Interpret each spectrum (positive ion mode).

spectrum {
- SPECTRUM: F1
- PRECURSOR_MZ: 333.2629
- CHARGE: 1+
81.0704 (10000)[C6H9+] 95.0860 (8994)[C7H11+] 109.1015 (6367)[C8H13+] 67.0548 (6230)[C5H7+] 279.2316 (3850)[C18H31O2+]
69.0705 (3250)[C5H9+] 121.1014 (3022) 123.1170 (2781) 93.0703 (2622)[C7H9+] 107.0858 (2529)[C8H11+]
261.2209 (2400)[C18H29O+] 135.1170 (2324) 83.0860 (1794)[C6H11+] 79.0548 (1693)[C6H7+] 147.1168 (1608)
55.0549 (1458)[C4H7+] 287.2015 (1432) 161.1325 (1431)[C12H17+]
}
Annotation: Ion C18H37O5+, likely [M+H]+ of C18H36O5; structure open. Class: Fatty Acyls. Estimated probability 0.96. It comes off at 495 s.
Chance of each structure for C18H36O5 [M+H]+: CCCCCC(O)C(O)CC(O)CCCCCCCCC(=O)O (in silico) 0.05; 9,10,13-trihydroxystearic acid, CCCCCC(O)CCC(O)C(O)CCCCCCCC(=O)O 0.04; 9,12,13-trihydroxyoctadecanoic acid, CCCCCC(O)C(O)CCC(O)CCCCCCCC(=O)O (in silico) 0.03; not listed 0.88

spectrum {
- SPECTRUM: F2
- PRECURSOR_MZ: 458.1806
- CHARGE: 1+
458.1803 (10000)[precursor] 386.1957 (5400)[C22H28NO5+] 205.1584 (5259)[C14H21O+] 412.1754 (4199)[C23H26NO6+] 163.1479 (3726)[C12H19+]
414.1897 (3162) 69.0704 (2405)[C5H9+] 161.1325 (2365)[C12H17+] 74.0970 (2181)[C4H12N+] 218.1661 (2155)[C15H22O+•]
95.0858 (2114)[C7H11+] 81.0704 (2023)[C6H9+] 149.0961 (1840)[C10H13O+] 107.0857 (1830)[C8H11+] 147.1169 (1797)
394.1644 (1781)[C23H24NO5+] 430.1862 (1567)[C23H28NO7+] 217.1579 (1392)
}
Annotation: Best ion formula, uncertain: C24H28NO8+. Estimated probability 0.63. It comes off at 485 s.

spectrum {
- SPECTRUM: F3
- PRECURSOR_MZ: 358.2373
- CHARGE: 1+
120.0809 (10000)[C8H10N+] 166.0862 (5488)[C9H12NO2+] 67.0548 (1925)[C5H7+] 95.0860 (1703)[C7H11+] 81.0704 (1615)[C6H9+]
109.1014 (1487)[C8H13+] 312.2317 (1082)[C21H30NO+] 121.0845 (936) 93.0702 (668)[C7H9+] 107.0857 (654)[C8H11+]
119.0856 (635)[C9H11+] 74.0969 (633) 133.1012 (623) 69.0703 (616)[C5H9+] 147.1169 (550)
121.1006 (538) 167.0892 (522) 175.1478 (508)[C13H19+]
}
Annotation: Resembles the [M+H]+ spectrum of FA 12:1 amide of phenylalanine (m/z 346.2377); the precursor differs by +C. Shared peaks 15, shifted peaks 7. So [M+H]+ of C22H31NO3. The scaffold is a hypothesis. It comes off at 475 s.

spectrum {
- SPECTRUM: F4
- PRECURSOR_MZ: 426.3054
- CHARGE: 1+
103.0393 (10000)[C4H7O3+] 89.0601 (5894)[C4H9O2+] 71.0861 (5459)[C5H11+] 57.0705 (3833)[C4H9+] 59.0498 (3037)[C3H7O+]
103.0756 (2549)[C5H11O2+] 87.0445 (1819)[C4H7O2+] 147.1015 (1237)[C7H15O3+] 133.0860 (1042) 73.0654 (772)[C4H9O+]
131.0703 (740)[C6H11O3+] 147.0652 (735)[C6H11O4+] 104.0426 (526) 201.1848 (484)[C12H25O2+] 157.1589 (481)[C10H21O+]
69.0704 (448)[C5H9+] 177.1122 (446)[C8H17O4+] 163.0964 (336)
}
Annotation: Ion C20H44NO8+, likely [M+NH4]+ of C20H40O8; structure open. Class: Carboxylic acids and derivatives. Estimated probability 0.98. It comes off at 461 s.
Chance of each structure for C20H40O8 [M+NH4]+: CCCCCCCCOCCOCCOCCOCCOCCOCC(=O)O 0.44; not listed 0.56

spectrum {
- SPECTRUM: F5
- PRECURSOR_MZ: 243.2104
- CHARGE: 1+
243.2105 (10000)[precursor] 173.1324 (3259)[C13H17+] 187.1480 (2971)[C14H19+] 159.1168 (2257) 161.1325 (2134)[C12H17+]
145.1011 (2001) 147.1168 (1827) 95.0859 (1650)[C7H11+] 133.1012 (1648) 119.0857 (1534)[C9H11+]
121.1013 (1409) 81.0704 (1266)[C6H9+] 131.0856 (1232) 109.1015 (1210)[C8H13+] 135.1169 (1203)
105.0702 (1160)[C8H9+] 107.0858 (1070)[C8H11+] 201.1636 (1014)[C15H21+]
}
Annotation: The ion is C18H27+. Estimated probability 1.00. It comes off at 493 s.

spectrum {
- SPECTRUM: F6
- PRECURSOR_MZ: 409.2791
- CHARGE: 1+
103.0392 (10000)[C4H7O3+] 89.0601 (6494)[C4H9O2+] 71.0861 (5986)[C5H11+] 57.0705 (4448)[C4H9+] 59.0498 (3538)[C3H7O+]
87.0445 (2529)[C4H7O2+] 103.0756 (2235)[C5H11O2+] 133.0859 (1191) 73.0653 (814)[C4H9O+] 131.0703 (696)[C6H11O3+]
69.0704 (622)[C5H9+] 104.0426 (514) 147.1015 (488)[C7H15O3+] 147.0651 (350) 72.0893 (326)
}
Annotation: Ion C20H41O8+, likely [M+H]+ of C20H40O8; structure open. Estimated probability 1.00. It comes off at 460 s.
Chance of each structure for C20H40O8 [M+H]+: CCCCCCCCOCCOCCOCCOCCOCCOCC(=O)O 0.26; not listed 0.74

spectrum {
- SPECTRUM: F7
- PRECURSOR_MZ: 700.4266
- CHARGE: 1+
74.0970 (10000) 95.0859 (7290)[C7H11+] 81.0704 (6362)[C6H9+] 107.0858 (5332)[C8H11+] 109.1014 (4346)[C8H13+]
93.0703 (4324)[C7H9+] 121.1013 (4080) 67.0549 (3940)[C5H7+] 135.1167 (3311) 133.1010 (3162)
119.0855 (2991)[C9H11+] 105.0702 (2698)[C8H9+] 149.0960 (2654)[C10H13O+] 147.1167 (2649) 159.1167 (2649)
69.0704 (2595)[C5H9+] 145.1012 (2239) 279.2327 (2166)[C18H31O2+]
}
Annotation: The ion is C36H62NO12+. Estimated probability 0.98. It comes off at 475 s.

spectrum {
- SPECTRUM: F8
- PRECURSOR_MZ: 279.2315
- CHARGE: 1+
81.0704 (10000)[C6H9+] 95.0859 (8770)[C7H11+] 67.0549 (7104)[C5H7+] 109.1015 (4871)[C8H13+] 69.0705 (3928)[C5H9+]
279.2318 (3669)[precursor] 93.0703 (3330)[C7H9+] 121.1013 (3040) 107.0858 (2484)[C8H11+] 123.1170 (2439)
261.2210 (2339)[C18H29O+] 135.1169 (2120) 79.0548 (2111)[C6H7+] 83.0860 (1759)[C6H11+] 55.0549 (1669)[C4H7+]
71.0497 (1277)[C4H7O+] 147.1168 (1221) 133.1011 (1144)
}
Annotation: The ion is C18H31O2+. Class: Fatty Acyls. Estimated probability 1.00. It comes off at 492 s.

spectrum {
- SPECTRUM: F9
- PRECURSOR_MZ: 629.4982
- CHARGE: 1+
81.0704 (10000)[C6H9+] 95.0859 (9141)[C7H11+] 67.0548 (6582)[C5H7+] 109.1014 (4495)[C8H13+] 121.1013 (2834)
93.0703 (2698)[C7H9+] 279.2316 (2532)[C18H31O2+] 69.0705 (2489)[C5H9+] 135.1167 (2114) 123.1169 (2083)
107.0858 (2073)[C8H11+] 79.0548 (1914)[C6H7+] 83.0860 (1843)[C6H11+] 261.2209 (1615)[C18H29O+] 55.0549 (1510)[C4H7+]
147.1168 (1426) 161.1324 (1387)[C12H17+] 133.1011 (1371)
}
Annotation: The ion is C36H69O8+. Class: Fatty Acyls. Estimated probability 0.92. It comes off at 493 s.

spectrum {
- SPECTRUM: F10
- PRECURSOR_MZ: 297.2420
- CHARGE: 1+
145.1011 (10000) 95.0859 (9077)[C7H11+] 81.0704 (8818)[C6H9+] 109.1015 (6265)[C8H13+] 67.0548 (6187)[C5H7+]
69.0705 (4802)[C5H9+] 253.1946 (4307) 279.2316 (4167)[C18H31O2+] 93.0703 (3889)[C7H9+] 107.0857 (3867)[C8H11+]
121.1012 (3489) 251.1791 (2888) 197.1324 (2849) 131.0856 (2805) 155.0855 (2612)
195.1168 (2590) 135.1167 (2494) 211.1480 (2417)
}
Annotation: The ion is C18H33O3+. Estimated probability 1.00. It comes off at 498 s.

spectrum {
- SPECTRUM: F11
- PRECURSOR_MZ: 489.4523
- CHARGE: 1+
95.0859 (10000)[C7H11+] 81.0704 (9707)[C6H9+] 109.1014 (6562)[C8H13+] 67.0548 (5317)[C5H7+] 83.0861 (3777)[C6H11+]
69.0705 (3618)[C5H9+] 123.1169 (3599) 97.1016 (3394)[C7H13+] 121.1013 (3191) 135.1168 (2998)
55.0549 (1838)[C4H7+] 137.1325 (1736)[C10H17+] 93.0703 (1608)[C7H9+] 149.1325 (1583)[C11H17+] 111.1170 (1503)[C8H15+]
107.0858 (1453)[C8H11+] 57.0705 (1097)[C4H9+] 399.3984 (1049)[C29H51+]
}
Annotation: Ion C29H61O5+, likely [M+H]+ of C29H60O5; structure open. Class: Fatty Acyls. Estimated probability 0.94. It comes off at 486 s.

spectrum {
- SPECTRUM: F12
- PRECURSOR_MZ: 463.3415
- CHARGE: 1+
69.0705 (10000)[C5H9+] 83.0860 (2998)[C6H11+] 107.0858 (2386)[C8H11+] 57.0705 (2299)[C4H9+] 95.0859 (2229)[C7H11+]
74.0970 (2113) 81.0704 (1978)[C6H9+] 109.1014 (1689)[C8H13+] 93.0703 (1332)[C7H9+] 121.1015 (1302)
105.0703 (1123)[C8H9+] 119.0856 (1115)[C9H11+] 135.1169 (1069) 133.1012 (1025) 55.0549 (983)[C4H7+]
67.0549 (862)[C5H7+] 73.0290 (860)[C3H5O2+] 71.0860 (816)[C5H11+]
}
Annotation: The ion is C28H47O5+. Class: Steroids and steroid derivatives. Estimated probability 1.00. It comes off at 488 s.

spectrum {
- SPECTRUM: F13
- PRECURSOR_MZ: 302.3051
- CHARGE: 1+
302.3050 (10000)[precursor] 88.0761 (1520) 106.0866 (1075) 284.2949 (834)[C18H38NO+] 70.0658 (810)
57.0706 (690)[C4H9+] 109.1016 (540)[C8H13+] 81.0704 (496)[C6H9+] 102.0917 (478) 121.1014 (454)
107.0855 (453)[C8H11+] 95.0859 (439)[C7H11+] 123.1171 (430) 149.0960 (426) 133.1014 (419)
175.1118 (385) 119.0859 (378) 71.0862 (362)[C5H11+]
}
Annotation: The ion is C18H40NO2+. Estimated probability 1.00. It comes off at 488 s.

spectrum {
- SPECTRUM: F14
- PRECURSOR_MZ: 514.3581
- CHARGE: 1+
103.0393 (10000)[C4H7O3+] 89.0602 (6104)[C4H9O2+] 71.0861 (5425)[C5H11+] 57.0705 (3735)[C4H9+] 87.0445 (1710)[C4H7O2+]
59.0498 (1477)[C3H7O+] 133.0859 (1376) 103.0756 (1351)[C5H11O2+] 73.0654 (939)[C4H9O+] 147.0652 (698)[C6H11O4+]
157.1588 (595)[C10H21O+] 131.0703 (539)[C6H11O3+] 117.0911 (516)[C6H13O2+] 113.1327 (498)[C8H17+] 177.1120 (459)[C8H17O4+]
104.0427 (455) 69.0704 (442)[C5H9+] 201.1847 (434)[C12H25O2+]
}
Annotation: Ion C24H52NO10+, likely [M+NH4]+ of C24H48O10; structure open. Estimated probability 0.96. It comes off at 462 s.
Chance of each structure for C24H48O10 [M+NH4]+: CCCCCCCCOCCOCCOCCOCCOCCOCCOCCOCC(=O)O 0.52; not listed 0.48

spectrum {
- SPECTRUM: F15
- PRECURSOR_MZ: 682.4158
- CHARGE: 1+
74.0970 (10000) 95.0859 (8310)[C7H11+] 107.0857 (7658)[C8H11+] 81.0704 (6577)[C6H9+] 109.1015 (6019)[C8H13+]
93.0704 (5689)[C7H9+] 121.1014 (5330) 133.1013 (5098) 135.1169 (4848) 159.1171 (4242)
119.0855 (4217)[C9H11+] 145.1012 (3774) 665.4646 (3668) 147.1169 (3256) 137.0598 (3238)[C8H9O2+]
67.0547 (3185)[C5H7+] 105.0702 (2997)[C8H9+] 131.0854 (2823)
}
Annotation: The ion is C36H60NO11+. Estimated probability 1.00. It comes off at 478 s.

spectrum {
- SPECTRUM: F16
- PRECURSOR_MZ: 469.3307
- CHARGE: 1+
107.0858 (10000)[C8H11+] 93.0703 (9771)[C7H9+] 95.0859 (9546)[C7H11+] 135.1168 (7544) 121.1013 (7046)
81.0704 (6729)[C6H9+] 161.1324 (4958)[C12H17+] 119.0857 (4724)[C9H11+] 133.1012 (4651) 109.1015 (4600)[C8H13+]
159.1166 (4380) 147.1168 (4199) 145.1011 (4189) 173.1323 (3987)[C13H17+] 105.0701 (3918)[C8H9+]
67.0548 (2496)[C5H7+] 79.0547 (2292)[C6H7+] 149.1324 (2251)[C11H17+]
}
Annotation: The ion is C30H45O4+. Class: Prenol lipids. Estimated probability 1.00. It comes off at 472 s.

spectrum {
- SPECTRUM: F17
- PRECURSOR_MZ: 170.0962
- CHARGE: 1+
170.0963 (10000)[precursor] 131.0856 (2448) 89.0714 (1694) 72.0450 (1472) 93.0578 (1300)[C6H7N+•]
92.0499 (1250)[C6H6N+] 145.1011 (845) 143.0856 (596)[C11H11+] 117.0701 (578)[C9H9+] 83.0861 (438)
156.0933 (336) 55.0550 (313)[C4H7+] 158.1091 (309) 91.0544 (240)[C7H7+] 105.0702 (229)[C8H9+]
129.0700 (201)[C10H9+] 119.0857 (161) 145.0646 (145)
}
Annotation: The ion is C12H12N+. Estimated probability 1.00. It comes off at 494 s.

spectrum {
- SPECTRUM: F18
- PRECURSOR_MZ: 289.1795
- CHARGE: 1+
121.1012 (10000) 123.0806 (5615)[C8H11O+] 231.1745 (5034)[C16H23O+] 95.0858 (3152)[C7H11+] 109.0651 (3074)[C7H9O+]
81.0704 (2922)[C6H9+] 109.1013 (2917)[C8H13+] 289.1787 (2566)[precursor] 107.0857 (2384)[C8H11+] 147.0802 (2362)[C10H11O+]
213.1637 (2319)[C16H21+] 229.1586 (2271)[C16H21O+] 119.0856 (2191)[C9H11+] 93.0703 (2155)[C7H9+] 173.1322 (1857)[C13H17+]
97.0652 (1667)[C6H9O+] 147.1167 (1660) 105.0702 (1656)[C8H9+]
}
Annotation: The ion is C18H25O3+. Estimated probability 0.98. It comes off at 469 s.

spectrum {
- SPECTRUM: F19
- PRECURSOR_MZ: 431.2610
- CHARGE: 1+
431.2611 (10000)[precursor] 373.2557 (2141)[C18H38NaO6+] 89.0602 (1216)[C4H9O2+] 103.0394 (1049)[C4H7O3+] 71.0862 (690)[C5H11+]
57.0705 (622)[C4H9+] 374.2594 (490) 87.0446 (480)[C4H7O2+] 133.0859 (404) 59.0498 (345)[C3H7O+]
73.0290 (167)[C3H5O2+] 73.0653 (164)[C4H9O+] 102.0679 (137) 177.1124 (125)[C8H17O4+] 103.0757 (113)[C5H11O2+]
80.0549 (104) 124.0809 (86)
}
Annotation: Ion C20H40NaO8+, likely [M+Na]+ of C20H40O8; structure open. This ion alone may not settle the call. Estimated probability 0.93. It comes off at 461 s.

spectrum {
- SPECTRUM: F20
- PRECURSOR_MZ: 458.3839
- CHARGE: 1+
352.3206 (10000)[C22H42NO2+] 458.3837 (8794)[precursor] 74.0970 (4937)[C4H12N+] 88.0763 (2783)[C4H10NO+] 353.3244 (2583)
440.3730 (2274)[C26H50NO4+] 308.2943 (1967)[C20H38NO+] 95.0859 (1831)[C7H11+] 81.0704 (1566)[C6H9+] 70.0658 (1554)[C4H8N+]
102.0918 (1487)[C5H12NO+] 109.1013 (1293)[C8H13+] 67.0548 (1133)[C5H7+] 69.0704 (1043)[C5H9+] 57.0705 (1011)[C4H9+]
107.0858 (991)[C8H11+] 71.0860 (838)[C5H11+] 93.0703 (797)[C7H9+]
}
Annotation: Best ion formula, uncertain: C26H52NO5+. Estimated probability 0.60. It comes off at 459 s.
Chance of each structure for C26H48O5 [M+NH4]+: CCCCCCCCCCCCCCCC(O)CC(O)CC(O)CC1CC=CC(=O)O1 0.12; Passifloricin A, CCCCCCCCCCCCCCC(O)CCC(O)CC(O)CC1CC=CC(=O)O1 0.06; not listed 0.82

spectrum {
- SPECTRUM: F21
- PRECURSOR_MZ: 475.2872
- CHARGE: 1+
475.2873 (10000)[precursor] 417.2820 (2896)[C20H42NaO7+] 89.0602 (935)[C4H9O2+] 103.0393 (858)[C4H7O3+] 418.2851 (718)
71.0861 (525)[C5H11+] 57.0706 (421)[C4H9+] 87.0446 (374)[C4H7O2+] 133.0861 (282) 59.0498 (204)[C3H7O+]
298.2380 (141) 73.0653 (131)[C4H9O+] 52.9198 (106) 419.2880 (104) 69.0705 (91)
}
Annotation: Ion C22H44NaO9+, likely [M+Na]+ of C22H44O9; structure open. This ion alone may not settle the call. Estimated probability 0.92. It comes off at 461 s.

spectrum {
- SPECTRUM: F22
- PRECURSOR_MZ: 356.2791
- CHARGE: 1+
356.2790 (10000)[precursor] 102.0553 (6104)[C4H8NO2+] 120.0809 (3806)[C8H10N+] 166.0862 (2196)[C9H12NO2+] 338.2688 (2043)[C20H36NO3+]
266.2478 (1927)[C17H32NO+] 69.0705 (1732)[C5H9+] 83.0860 (1312)[C6H11+] 84.0449 (1305)[C4H6NO+] 95.0860 (1158)[C7H11+]
85.0289 (1133)[C4H5O2+] 137.0596 (1038)[C8H9O2+] 109.1014 (1005)[C8H13+] 81.0704 (933)[C6H9+] 74.0607 (922)[C3H8NO+]
55.0549 (850)[C4H7+] 299.2001 (820) 67.0548 (813)[C5H7+]
}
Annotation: The ion is C20H38NO4+. Estimated probability 0.99. It comes off at 468 s.

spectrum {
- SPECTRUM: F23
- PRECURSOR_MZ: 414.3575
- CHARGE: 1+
119.0856 (10000)[C9H11+] 414.3571 (7349)[precursor] 352.3206 (4680)[C22H42NO2+] 132.1019 (2822)[C6H14NO2+] 88.0762 (2092)[C4H10NO+]
74.0969 (1752)[C4H12N+] 308.2946 (1639)[C20H38NO+] 95.0859 (1615)[C7H11+] 396.3466 (1281)[C24H46NO3+] 353.3239 (1271)
81.0703 (1203)[C6H9+] 109.1014 (1044)[C8H13+] 69.0704 (1039)[C5H9+] 107.0858 (1011)[C8H11+] 120.0889 (890)
93.0703 (865)[C7H9+] 70.0657 (862)[C4H8N+] 102.0915 (850)[C5H12NO+]
}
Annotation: The ion is C24H48NO4+. Estimated probability 0.99. It comes off at 466 s.

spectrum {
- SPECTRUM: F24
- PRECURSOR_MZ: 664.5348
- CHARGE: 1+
279.2317 (10000)[C18H31O2+] 95.0860 (4739)[C7H11+] 81.0704 (4377)[C6H9+] 109.1015 (3127)[C8H13+] 297.2424 (2844)[C18H33O3+]
261.2211 (2839)[C18H29O+] 67.0549 (2487)[C5H7+] 280.2352 (2153) 123.1170 (2117) 121.1014 (1533)
135.1168 (1354) 69.0706 (1181)[C5H9+] 107.0859 (1081)[C8H11+] 243.2105 (942)[C18H27+] 161.1325 (934)[C12H17+]
147.1170 (895) 137.1326 (885)[C10H17+] 83.0860 (865)[C6H11+]
}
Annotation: Ion C36H74NO9+, likely [M+NH4]+ of C36H70O9; structure open. Class: Fatty Acyls. Estimated probability 0.94. It comes off at 495 s.

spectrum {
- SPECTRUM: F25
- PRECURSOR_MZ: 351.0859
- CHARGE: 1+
333.0755 (10000)[C20H13O5+] 334.0792 (2318) 277.0860 (1192)[C18H13O3+] 95.0861 (1028) 81.0704 (1008)
305.0807 (991)[C19H13O4+] 107.0858 (709) 109.1016 (693) 121.1014 (606) 93.0703 (591)
69.0705 (555) 249.0911 (522)[C17H13O2+] 119.0855 (495) 206.0723 (482) 83.0862 (481)
74.0971 (472) 67.0550 (468)[C5H7+] 133.1016 (448)
}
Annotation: Ion C20H15O6+, likely [M+H]+ of C20H14O6; structure open. Estimated probability 0.84. It comes off at 480 s.

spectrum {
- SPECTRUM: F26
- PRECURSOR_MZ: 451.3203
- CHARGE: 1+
95.0859 (10000)[C7H11+] 107.0858 (9209)[C8H11+] 74.0970 (8257) 93.0703 (8110)[C7H9+] 81.0704 (7388)[C6H9+]
121.1013 (6431) 109.1014 (6143)[C8H13+] 145.1010 (5977) 119.0857 (5737)[C9H11+] 97.1015 (5708)[C7H13+]
69.0705 (5703)[C5H9+] 159.1168 (5601) 135.1169 (5215) 83.0860 (4990)[C6H11+] 147.1168 (4688)
105.0700 (4167)[C8H9+] 133.1011 (4102) 173.1324 (4099)[C13H17+]
}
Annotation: The ion is C30H43O3+. Estimated probability 0.99. It comes off at 479 s.

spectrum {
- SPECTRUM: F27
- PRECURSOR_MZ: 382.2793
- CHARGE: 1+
103.0393 (10000)[C4H7O3+] 71.0861 (5879)[C5H11+] 103.0756 (5679)[C5H11O2+] 89.0602 (4949)[C4H9O2+] 57.0705 (4248)[C4H9+]
59.0498 (3528)[C3H7O+] 87.0445 (1978)[C4H7O2+] 133.0859 (1261) 121.0861 (1188) 131.0703 (850)[C6H11O3+]
207.1224 (779)[C9H19O5+] 147.0651 (717)[C6H11O4+] 73.0654 (708)[C4H9O+] 147.1015 (593)[C7H15O3+] 69.0705 (564)[C5H9+]
113.1327 (531)[C8H17+] 157.1587 (414)[C10H21O+] 104.0789 (384)
}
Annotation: Ion C18H40NO7+, likely [M+NH4]+ of C18H36O7; structure open. Estimated probability 0.94. It comes off at 461 s.
Chance of each structure for C18H36O7 [M+NH4]+: 2-[2-[2-[2-(2-octoxyethoxy)ethoxy]ethoxy]ethoxy]acetic acid, CCCCCCCCOCCOCCOCCOCCOCC(=O)O 0.49; CCCCOCCOCCOCCOCCOCC(=O)OC(C)(C)C 0.16; not listed 0.35

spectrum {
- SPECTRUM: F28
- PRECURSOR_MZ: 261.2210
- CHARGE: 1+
261.2207 (10000)[precursor] 95.0859 (7139)[C7H11+] 81.0704 (6567)[C6H9+] 121.1012 (5547) 107.0858 (5220)[C8H11+]
93.0703 (4612)[C7H9+] 135.1168 (4297) 109.1014 (4133)[C8H13+] 67.0548 (4131)[C5H7+] 147.1167 (3953)
133.1011 (3870) 243.2105 (3799)[C18H27+] 119.0858 (3523)[C9H11+] 145.1011 (3206) 123.0443 (2937)
105.0701 (2915)[C8H9+] 161.1325 (2866)[C12H17+] 107.0495 (2749)[C7H7O+]
}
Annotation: The ion is C18H29O+. Estimated probability 1.00. It comes off at 499 s.

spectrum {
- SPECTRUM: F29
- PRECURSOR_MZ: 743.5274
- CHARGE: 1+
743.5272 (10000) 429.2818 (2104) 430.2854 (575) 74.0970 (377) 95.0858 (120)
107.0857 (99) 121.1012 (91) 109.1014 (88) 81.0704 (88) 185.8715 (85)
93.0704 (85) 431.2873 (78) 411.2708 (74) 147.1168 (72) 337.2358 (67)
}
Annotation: No confident match or formula. It comes off at 466 s.

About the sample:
Source given for the study: environmental samples
Acquired on: Q Exactive HF
Preparation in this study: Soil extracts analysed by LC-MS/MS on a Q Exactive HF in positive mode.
Setting: forest
Method: positive mode LC-MS/MS, Q Exactive HF
Material: forest soil
Title: Tuebingen Forest Soil Meta-Metabolome
Tags: Soil, Meta-Metabolome
